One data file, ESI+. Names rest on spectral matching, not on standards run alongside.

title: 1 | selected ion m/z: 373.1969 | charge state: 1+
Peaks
(373.197,1.000) C17H29N2O7+ precursor
(218.139,0.390) C10H20NO4+
(253.155,0.325) C13H21N2O3+
(225.160,0.325) C12H21N2O2+
(345.202,0.270) C16H29N2O6+
(246.134,0.192) C11H20NO5+
(200.128,0.167) C10H18NO3+
(72.081,0.145) C4H10N+
(84.081,0.134) C5H10N+
(146.081,0.115) C6H12NO3+
(228.123,0.087) C11H18NO4+
(355.186,0.083) C17H27N2O6+
(181.170,0.078) C11H21N2+
(179.154,0.054) C11H19N2+
-> C17H29N2O7+; most likely C17H28N2O7 as [M+H]+. No structure assigned. Retention 182 s.

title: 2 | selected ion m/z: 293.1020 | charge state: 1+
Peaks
(257.081,1.000) C15H13O4+
(275.091,0.810) C15H15O5+
(229.086,0.314) C14H13O3+
(233.081,0.163)
(189.055,0.162)
(235.060,0.130)
(247.097,0.102) C14H15O4+
(293.101,0.089) C15H17O6+ precursor
(258.084,0.083)
(187.075,0.077)
(163.075,0.075)
(201.091,0.069)
(139.039,0.068)
(276.095,0.068)
-> Formula C15H16O6, ion [M+H]+. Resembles Altenuene (C1(=O)OC2(C)CC(O)C(O)C=C2c2cc(OC)cc(O)c21) but not peak for peak; possibly an isomer. Retention 215 s.

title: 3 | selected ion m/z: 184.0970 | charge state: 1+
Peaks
(184.097,1.000) C9H14NO3+ precursor
(139.075,0.344) C8H11O2+
(125.060,0.275) C7H9O2+
(121.101,0.250)
(167.070,0.209) C9H11O3+
(81.070,0.190) C6H9+
(167.107,0.170)
(166.086,0.093) C9H12NO2+
(123.117,0.068)
(149.096,0.068)
(93.070,0.053) C7H9+
(67.054,0.051) C5H7+
(157.086,0.048) C8H13O3+
(97.065,0.037) C6H9O+
-> C9H14NO3+; most likely C9H13NO3 as [M+H]+. No structure assigned. Retention 195 s.
Ranked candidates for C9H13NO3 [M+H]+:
- 3-Aipta, CC(=O)C1=C(O)C(C(C)C)NC1=O (0.20)
- other (0.80)

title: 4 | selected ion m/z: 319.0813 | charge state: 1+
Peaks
(195.029,1.000) C9H7O5+
(125.060,0.267) C7H9O2+
(169.050,0.128) C8H9O4+
(151.039,0.096) C8H7O3+
(196.032,0.058)
(301.070,0.044)
(163.073,0.036)
(259.060,0.034)
(225.110,0.026)
(279.043,0.021)
-> C16H15O7+; most likely C16H14O7 as [M+H]+. No structure assigned. Retention 205 s.

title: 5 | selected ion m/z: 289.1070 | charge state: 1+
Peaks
(137.060,1.000) C8H9O2+
(165.055,0.928) C9H9O3+
(189.055,0.784) C11H9O3+
(271.096,0.549) C16H15O4+
(289.107,0.100) C16H17O5+ precursor
(272.096,0.073)
(155.070,0.071) C8H11O3+
(271.061,0.061)
(245.081,0.058) C14H13O4+
(166.058,0.049)
(195.099,0.048)
(138.063,0.045)
(190.058,0.045)
(109.065,0.045) C7H9O+
-> Composition C16H17O5+; not identified further. Retention 197 s.

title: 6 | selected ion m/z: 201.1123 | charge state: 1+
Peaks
(165.091,1.000) C10H13O2+
(201.112,0.699) C10H17O4+ precursor
(183.102,0.677) C10H15O3+
(137.096,0.329) C9H13O+
(79.054,0.305) C6H7+
(93.070,0.295) C7H9+
(119.086,0.273) C9H11+
(147.080,0.266) C10H11O+
(121.101,0.255) C9H13+
(109.101,0.199) C8H13+
(158.053,0.135)
(155.107,0.113) C9H15O2+
(121.065,0.109) C8H9O+
(123.044,0.106) C7H7O2+
-> Composition C10H17O4+; not identified further. Retention 167 s.

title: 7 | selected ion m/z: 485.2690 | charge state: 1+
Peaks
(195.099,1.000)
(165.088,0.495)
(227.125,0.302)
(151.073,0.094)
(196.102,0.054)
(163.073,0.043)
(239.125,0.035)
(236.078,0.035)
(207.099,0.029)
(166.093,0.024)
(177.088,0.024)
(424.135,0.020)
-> Unassigned. Retention 207 s.

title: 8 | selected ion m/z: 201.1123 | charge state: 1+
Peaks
(165.091,1.000) C10H13O2+
(183.102,0.658) C10H15O3+
(201.113,0.640) C10H17O4+ precursor
(79.054,0.344) C6H7+
(154.095,0.336)
(137.096,0.330) C9H13O+
(93.070,0.292) C7H9+
(119.086,0.281) C9H11+
(147.081,0.281) C10H11O+
(121.101,0.263) C9H13+
(158.053,0.241)
(109.101,0.205) C8H13+
(182.090,0.198)
(145.050,0.161) C6H9O4+
-> Composition C10H17O4+; not identified further. Retention 178 s.

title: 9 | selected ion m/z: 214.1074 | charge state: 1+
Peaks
(172.097,1.000) C8H14NO3+
(187.075,0.440)
(214.107,0.230) C10H16NO4+ precursor
(159.080,0.133)
(57.070,0.085) C4H9+
(196.096,0.071) C10H14NO3+
(85.065,0.059) C5H9O+
(86.096,0.054) C5H12N+
(144.057,0.049)
(173.100,0.047)
(155.049,0.037)
(157.065,0.037)
(147.080,0.034)
(140.034,0.034)
-> C10H16NO4+; most likely C10H15NO4 as [M+H]+. No structure assigned. Retention 209 s.

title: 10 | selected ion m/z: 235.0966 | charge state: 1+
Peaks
(235.096,1.000) C13H15O4+ precursor
(123.044,0.361) C7H7O2+
(191.070,0.143) C11H11O3+
(69.034,0.138) C4H5O+
(193.050,0.117) C10H9O4+
(217.085,0.072) C13H13O3+
(151.039,0.047) C8H7O3+
(111.044,0.039) C6H7O2+
(217.050,0.030)
(189.091,0.026) C12H13O2+
(193.086,0.024) C11H13O3+
(175.075,0.023) C11H11O2+
(161.060,0.022) C10H9O2+
(218.082,0.017)
-> Composition C13H15O4+; not identified further. Retention 191 s.

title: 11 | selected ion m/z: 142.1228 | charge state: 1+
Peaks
(60.045,1.000) C2H6NO+
(142.123,0.805) C8H16NO+ precursor
(83.086,0.289) C6H11+
(55.055,0.070) C4H7+
(125.023,0.043)
(120.024,0.042)
(113.964,0.033)
(131.974,0.021)
(97.065,0.020)
-> C8H16NO+; most likely C8H15NO as [M+H]+. No structure assigned. Retention 169 s.
Ranked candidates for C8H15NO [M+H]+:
- N-Cyclohexylacetamide, CC(=O)NC1CCCCC1 (0.47)
- other (0.53)

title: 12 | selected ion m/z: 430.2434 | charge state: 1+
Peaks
(216.123,1.000) C10H18NO4+
(430.243,0.412) C21H36NO8+ precursor
(123.117,0.249) C9H15+
(159.065,0.215) C7H11O4+
(115.039,0.099) C5H7O3+
(81.070,0.072) C6H9+
(102.091,0.063) C5H12NO+
(217.126,0.063)
(84.081,0.055) C5H10N+
(176.092,0.044) C7H14NO4+
(242.139,0.043) C12H20NO4+
(99.044,0.034)
-> Composition C21H36NO8+; not identified further. Retention 197 s.

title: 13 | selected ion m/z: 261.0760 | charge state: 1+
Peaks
(233.081,1.000) C13H13O4+
(261.076,0.909) C14H13O5+ precursor
(137.023,0.824) C7H5O3+
(215.070,0.693) C13H11O3+
(197.028,0.523)
(97.028,0.510) C5H5O2+
(191.070,0.385) C11H11O3+
(151.039,0.320) C8H7O3+
(188.023,0.299)
(243.065,0.265) C14H11O4+
(164.047,0.244) C9H8O3+•
(219.065,0.229) C12H11O4+
(187.075,0.163) C12H11O2+
(183.031,0.107)
-> C14H13O5+; most likely C14H12O5 as [M+H]+. No structure assigned. Retention 203 s.

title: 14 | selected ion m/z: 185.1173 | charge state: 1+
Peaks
(121.101,1.000) C9H13+
(167.107,0.644) C10H15O2+
(185.117,0.425) C10H17O3+ precursor
(81.070,0.388) C6H9+
(149.096,0.311) C10H13O+
(93.070,0.189) C7H9+
(123.117,0.141) C9H15+
(67.054,0.134) C5H7+
(125.060,0.124) C7H9O2+
(79.054,0.120) C6H7+
(139.112,0.099) C9H15O+
(122.105,0.065)
(95.086,0.053) C7H11+
(131.086,0.052) C10H11+
-> C10H17O3+; most likely C10H16O3 as [M+H]+. No structure assigned. Retention 191 s.

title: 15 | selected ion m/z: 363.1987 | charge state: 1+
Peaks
(163.073,1.000) C6H7N6+
(207.099,0.895)
(177.088,0.629) C7H9N6+
(269.136,0.318) C10H17N6O3+
(239.125,0.262)
(225.110,0.133)
(255.120,0.117)
(120.058,0.099)
(283.151,0.069) C11H19N6O3+
(208.102,0.046)
(287.146,0.042) C10H19N6O4+
(321.131,0.038)
(301.163,0.036)
(164.077,0.030)
-> C13H27N6O6+; most likely C13H26N6O6 as [M+H]+. No structure assigned. Retention 203 s.
Ranked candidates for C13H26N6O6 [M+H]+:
- COCN(CO)c1nc(N(CO)COC)nc(N(COC)COC)n1 (0.46)
- COCN(COC)c1nc(N(CO)CO)nc(N(COC)COC)n1 (0.23)
- other (0.31)

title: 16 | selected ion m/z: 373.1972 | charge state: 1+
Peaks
(373.197,1.000) C17H29N2O7+ precursor
(345.202,0.230) C16H29N2O6+
(225.160,0.192) C12H21N2O2+
(253.155,0.114) C13H21N2O3+
(218.139,0.109) C10H20NO4+
(246.134,0.100) C11H20NO5+
(84.081,0.078) C5H10N+
(200.128,0.075) C10H18NO3+
(72.081,0.066) C4H10N+
(228.123,0.058) C11H18NO4+
(146.081,0.053) C6H12NO3+
(102.091,0.036) C5H12NO+
(179.154,0.034) C11H19N2+
(355.186,0.027) C17H27N2O6+
-> C17H29N2O7+; most likely C17H28N2O7 as [M+H]+. No structure assigned. Retention 204 s.

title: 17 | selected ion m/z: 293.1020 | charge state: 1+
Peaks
(257.081,1.000) C15H13O4+
(275.091,0.316) C15H15O5+
(229.086,0.209) C14H13O3+
(258.084,0.089)
(293.101,0.074) C15H17O6+ precursor
(201.091,0.058) C13H13O2+
(239.070,0.056) C15H11O3+
(213.091,0.048) C14H13O2+
(231.102,0.044) C14H15O3+
(211.076,0.035) C14H11O2+
(120.081,0.033)
(247.095,0.030)
(276.095,0.029)
(189.055,0.027)
-> Putatively Altenuene (C15H16O6, [M+H]+): COc1cc(O)c2c(c1)C1=CC(O)C(O)CC1(C)OC2=O. Retention 204 s.

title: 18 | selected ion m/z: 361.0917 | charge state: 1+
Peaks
(273.076,1.000) C15H13O5+
(195.029,0.423) C9H7O5+
(167.070,0.259) C9H11O3+
(274.079,0.256)
(209.044,0.057) C10H9O5+
(125.060,0.055) C7H9O2+
(301.032,0.027)
(196.032,0.024)
(237.039,0.024)
(151.039,0.024)
(275.082,0.021)
-> C18H17O8+; most likely C18H16O8 as [M+H]+. No structure assigned. Retention 193 s.

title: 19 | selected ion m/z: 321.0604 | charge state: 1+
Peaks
(303.050,1.000) C15H11O7+
(231.065,0.960) C13H11O4+
(257.044,0.354) C14H9O5+
(259.060,0.125) C14H11O5+
(304.053,0.093)
(277.071,0.079) C14H13O6+
(203.070,0.073) C12H11O3+
(232.068,0.071)
(275.055,0.067) C14H11O6+
(258.048,0.029)
(275.114,0.023)
(217.086,0.022)
(153.055,0.021)
-> C15H13O8+; most likely C15H12O8 as [M+H]+. No structure assigned. Retention 210 s.
Ranked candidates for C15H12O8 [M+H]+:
- alternarian acid, COc1cc(O)c(C(=O)O)c(-c2c(C)cc(C(=O)O)oc2=O)c1 (0.30)
- Alternatain B, COc1cc(O)c(C(=O)O)c(-c2cc(=O)oc(C(=O)O)c2C)c1 (0.07)
- COc1cc(O)c(C(=O)O)c(-c2c(C)cc(=O)oc2C(=O)O)c1 (0.04)
- COc1cc(O)cc(-c2c(C)cc(C(=O)O)oc2=O)c1C(=O)O (0.04)
- COc1cc(O)c2c(=O)oc(C(=O)O)c(C(C)=CC(=O)O)c2c1 (0.03)
- other (0.52)

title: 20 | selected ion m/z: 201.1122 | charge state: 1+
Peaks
(165.091,1.000) C10H13O2+
(183.102,0.645) C10H15O3+
(201.113,0.641) C10H17O4+ precursor
(137.096,0.315) C9H13O+
(79.053,0.287) C6H7+
(93.070,0.275) C7H9+
(147.080,0.270) C10H11O+
(119.086,0.268) C9H11+
(121.101,0.238) C9H13+
(109.101,0.181) C8H13+
(81.069,0.153) C6H9+
(158.053,0.151)
(95.086,0.116) C7H11+
(121.065,0.096) C8H9O+
-> Composition C10H17O4+; not identified further. Retention 200 s.

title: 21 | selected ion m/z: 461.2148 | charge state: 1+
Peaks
(100.076,1.000) C5H10NO+
(72.081,0.329) C4H10N+
(111.044,0.270) C6H7O2+
(128.071,0.269) C6H10NO2+
(159.065,0.146) C7H11O4+
(360.165,0.132) C16H26NO8+
(316.139,0.093) C14H22NO7+
(297.112,0.056) C18H17O4+
(315.122,0.055) C18H19O5+
(189.076,0.048) C8H13O5+
(153.055,0.044) C8H9O3+
(81.034,0.044) C5H5O+
(320.134,0.042) C13H22NO8+
(137.060,0.039)
-> C20H33N2O10+; most likely C20H32N2O10 as [M+H]+. No structure assigned. Class: Carboxylic acids and derivatives. Retention 190 s.

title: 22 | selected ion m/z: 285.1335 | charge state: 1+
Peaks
(205.122,1.000) C13H17O2+
(267.123,0.236) C14H19O5+
(221.117,0.224) C13H17O3+
(223.133,0.200) C13H19O3+
(167.070,0.137) C9H11O3+
(285.133,0.137) C14H21O6+ precursor
(139.075,0.092) C8H11O2+
(139.039,0.085) C7H7O3+
(206.126,0.075)
(257.081,0.066)
(229.086,0.045)
(249.112,0.044) C14H17O4+
(165.089,0.039)
(207.102,0.035)
-> C14H21O6+; most likely C14H20O6 as [M+H]+. No structure assigned. Retention 206 s.
Ranked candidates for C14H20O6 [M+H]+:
- COc1cc(C(C)CC(C)(O)CC(=O)O)oc(=O)c1C (0.43)
- other (0.57)

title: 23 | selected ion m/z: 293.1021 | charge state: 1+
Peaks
(257.081,1.000) C15H13O4+
(275.091,0.302) C15H15O5+
(229.086,0.193) C14H13O3+
(100.076,0.095)
(258.084,0.086)
(150.113,0.069)
(239.070,0.053) C15H11O3+
(293.102,0.052) C15H17O6+ precursor
(201.091,0.049)
(213.091,0.045) C14H13O2+
(231.102,0.040) C14H15O3+
(270.072,0.038)
(69.034,0.036) C4H5O+
(219.029,0.031)
-> C15H16O6, [M+H]+: Altenuene or an isomer (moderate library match). COc1cc(O)c2c(c1)C1=CC(O)C(O)CC1(C)OC2=O. Retention 171 s.

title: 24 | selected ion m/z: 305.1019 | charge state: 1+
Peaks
(149.060,1.000) C9H9O2+
(161.060,0.933) C10H9O2+
(191.070,0.513) C11H11O3+
(113.023,0.208) C5H5O3+
(180.037,0.161)
(179.034,0.133) C9H7O4+
(232.069,0.132)
(305.102,0.120) C16H17O6+ precursor
(113.060,0.108) C6H9O2+
(245.081,0.086) C14H13O4+
(287.091,0.082) C16H15O5+
(286.079,0.080)
(274.079,0.078)
(243.065,0.065) C14H11O4+
-> C16H17O6+; most likely C16H16O6 as [M+H]+. No structure assigned. Retention 209 s.

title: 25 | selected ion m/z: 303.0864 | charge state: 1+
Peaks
(273.076,1.000) C15H13O5+
(303.085,0.227) C16H15O6+ precursor
(285.076,0.143) C16H13O5+
(179.034,0.130) C9H7O4+
(274.079,0.104)
(258.052,0.058)
(257.081,0.040)
(229.086,0.035)
(109.028,0.031)
(113.060,0.022)
(95.049,0.020)
-> Composition C16H15O6+; not identified further. Retention 207 s.

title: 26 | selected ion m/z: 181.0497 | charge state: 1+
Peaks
(181.050,1.000) C9H9O4+ precursor
(125.060,0.105) C7H9O2+
(135.044,0.082) C8H7O2+
(163.075,0.061)
(151.073,0.056)
(139.039,0.042) C7H7O3+
(95.049,0.039) C6H7O+
(121.101,0.039)
(137.060,0.037) C8H9O2+
(107.086,0.034)
(81.070,0.029) C6H9+
(163.112,0.027)
(164.070,0.026)
(135.117,0.024)
-> Composition C9H9O4+; not identified further. Retention 178 s.
Ranked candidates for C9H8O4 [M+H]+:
- 4,7-dihydroxy-5-methyl-3H-2-benzofuran-1-one, Cc1cc(O)c2c(c1O)COC2=O (0.07)
- COc1cc(O)c2c(c1)COC2=O (0.06)
- other (0.87)

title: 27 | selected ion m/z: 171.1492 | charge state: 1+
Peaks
(171.149,1.000) C9H19N2O+ precursor
(89.071,0.579) C3H9N2O+
(72.044,0.282) C3H6NO+
(148.977,0.145)
(83.086,0.096) C6H11+
(148.019,0.092)
(125.060,0.078)
(153.091,0.067)
(55.055,0.048) C4H7+
(125.096,0.044) C8H13O+
(130.966,0.042)
(111.044,0.040)
(107.086,0.040) C8H11+
(111.080,0.039) C7H11O+
-> C9H19N2O+; most likely C9H18N2O as [M+H]+. No structure assigned. Retention 205 s.

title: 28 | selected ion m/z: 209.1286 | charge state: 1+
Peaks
(209.129,1.000) C11H17N2O2+ precursor
(191.118,0.914) C11H15N2O+
(167.070,0.690)
(163.123,0.635) C10H15N2+
(151.039,0.162)
(191.071,0.146)
(165.055,0.138)
(139.076,0.094) C8H11O2+
(149.107,0.080) C9H13N2+
(120.081,0.077) C8H10N+
(192.122,0.064)
(131.086,0.056) C10H11+
(149.060,0.053) C9H9O2+
(123.092,0.046) C7H11N2+
-> Composition C11H17N2O2+; not identified further. Retention 182 s.

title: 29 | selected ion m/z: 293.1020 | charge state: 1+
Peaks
(257.081,1.000) C15H13O4+
(275.091,0.334) C15H15O5+
(229.086,0.219) C14H13O3+
(293.102,0.088) C15H17O6+ precursor
(258.084,0.075)
(201.091,0.059) C13H13O2+
(239.070,0.051) C15H11O3+
(231.101,0.044) C14H15O3+
(211.076,0.039) C14H11O2+
(213.091,0.039) C14H13O2+
(276.095,0.030)
(197.060,0.026)
(69.035,0.026)
(189.054,0.025)
-> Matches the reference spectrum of Altenuene. Formula C15H16O6, ion [M+H]+, structure C12=CC(O)C(O)CC1(C)OC(=O)c1c(O)cc(OC)cc12. Retention 194 s.

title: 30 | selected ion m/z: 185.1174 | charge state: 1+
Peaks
(185.117,1.000) C10H17O3+ precursor
(121.101,0.955) C9H13+
(81.070,0.954) C6H9+
(167.107,0.750) C10H15O2+
(123.117,0.324) C9H15+
(67.054,0.263) C5H7+
(125.060,0.245) C7H9O2+
(149.096,0.225) C10H13O+
(139.075,0.189) C8H11O2+
(93.070,0.145) C7H9+
(79.054,0.127) C6H7+
(167.070,0.101)
(139.112,0.084) C9H15O+
(95.086,0.064) C7H11+
-> C10H17O3+; most likely C10H16O3 as [M+H]+. No structure assigned. Retention 202 s.

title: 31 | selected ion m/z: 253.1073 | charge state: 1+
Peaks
(217.086,1.000) C13H13O3+
(193.050,0.295) C10H9O4+
(175.075,0.244) C11H11O2+
(191.070,0.214) C11H11O3+
(253.107,0.168) C13H17O5+ precursor
(235.097,0.148) C13H15O4+
(189.091,0.142) C12H13O2+
(193.086,0.084) C11H13O3+
(189.055,0.080) C11H9O3+
(218.089,0.079)
(176.047,0.063)
(123.044,0.059) C7H7O2+
(235.060,0.058)
(199.076,0.040)
-> C13H17O5+; most likely C13H16O5 as [M+H]+. No structure assigned. Retention 178 s.
Ranked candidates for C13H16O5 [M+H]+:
- CC(O)CC1(O)CC(=O)c2c(O)cc(O)cc2C1 (in silico) (0.15)
- other (0.85)

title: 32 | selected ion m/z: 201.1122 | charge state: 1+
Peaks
(165.091,1.000) C10H13O2+
(201.113,0.619) C10H17O4+ precursor
(183.102,0.607) C10H15O3+
(137.096,0.346) C9H13O+
(79.054,0.287) C6H7+
(93.070,0.273) C7H9+
(119.086,0.262) C9H11+
(147.080,0.249) C10H11O+
(121.101,0.232) C9H13+
(109.101,0.194) C8H13+
(145.050,0.176) C6H9O4+
(158.052,0.132)
(159.092,0.130)
(95.086,0.120) C7H11+
-> Composition C10H17O4+; not identified further. Retention 189 s.

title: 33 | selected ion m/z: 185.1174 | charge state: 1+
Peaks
(121.101,1.000) C9H13+
(167.107,0.681) C10H15O2+
(185.117,0.373) C10H17O3+ precursor
(81.070,0.369) C6H9+
(149.096,0.208) C10H13O+
(93.070,0.205) C7H9+
(79.054,0.138) C6H7+
(125.060,0.133) C7H9O2+
(123.117,0.125) C9H15+
(67.054,0.110) C5H7+
(139.112,0.090) C9H15O+
(122.105,0.069)
(95.086,0.058) C7H11+
(139.075,0.054) C8H11O2+
-> Composition C10H17O3+; not identified further. Retention 180 s.

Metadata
Species: Alternaria
MS platform: Q Exactive
Preparation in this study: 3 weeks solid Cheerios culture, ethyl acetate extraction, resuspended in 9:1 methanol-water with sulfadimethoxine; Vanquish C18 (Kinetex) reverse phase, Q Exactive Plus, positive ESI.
Sample: time: 3 weeks; extract: ethyl acetate; method: C18 reverse phase, positive ESI, Q Exactive; material: fungal culture extract
Dataset: Chemical and Genetic Fungal Diversity
